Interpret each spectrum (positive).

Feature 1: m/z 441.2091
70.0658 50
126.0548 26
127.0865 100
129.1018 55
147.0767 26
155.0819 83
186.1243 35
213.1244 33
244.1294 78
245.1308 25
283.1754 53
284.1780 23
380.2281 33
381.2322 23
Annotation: Likely formula C18H28N6O7 ([M+H]+, ion C18H29N6O7+). Estimated probability 0.92. RT 2.4 min.
Structure candidates for C18H28N6O7 [M+H]+, most likely first: NC(=O)CCC(NC(=O)C1CCCN1C(=O)C1CCCN1C(=O)CNC(N)=O)C(=O)O (in silico) 17% | other 83%
Peaks: 70.0658 = C4H8N+ | 126.0548 = C6H8NO2+ | 127.0865 = C6H11N2O+ | 129.1018 = C6H13N2O+ | 147.0767 = C5H11N2O3+ | 155.0819 = C7H11N2O2+ | 186.1243 = C8H16N3O2+ | 213.1244 = C10H17N2O3+ | 244.1294 = C10H18N3O4+ (C8H11N3O3 lost)

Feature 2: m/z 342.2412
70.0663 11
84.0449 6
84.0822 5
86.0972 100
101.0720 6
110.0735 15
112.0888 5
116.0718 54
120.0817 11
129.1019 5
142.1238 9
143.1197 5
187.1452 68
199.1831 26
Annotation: Likely formula C17H31N3O4 ([M+H]+, ion C17H32N3O4+). Estimated probability 0.91. RT 3.2 min.
Peaks: 70.0663 = C4H8N+ | 84.0449 = C4H6NO+ | 86.0972 = C5H12N+ | 101.0720 = C4H9N2O+ | 116.0718 = C5H10NO2+ | 120.0817 = C8H10N+ | 129.1019 = C6H13N2O+ | 142.1238 = C8H16NO+ | 187.1452 = C9H19N2O2+ (C8H13NO2 lost)

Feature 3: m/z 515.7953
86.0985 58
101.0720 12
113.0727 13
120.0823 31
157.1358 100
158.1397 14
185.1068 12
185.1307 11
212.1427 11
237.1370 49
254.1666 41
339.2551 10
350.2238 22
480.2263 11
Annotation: Unassigned. RT 3.6 min.

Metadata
Organism or sample type: Homo sapiens
MS platform: maXis
Extract: methanol
Time: time point 1
Treatment: before tooth brushing
Material: saliva
Dataset: SEED - Saliva Metabolomics
Keywords: SEED, Saliva
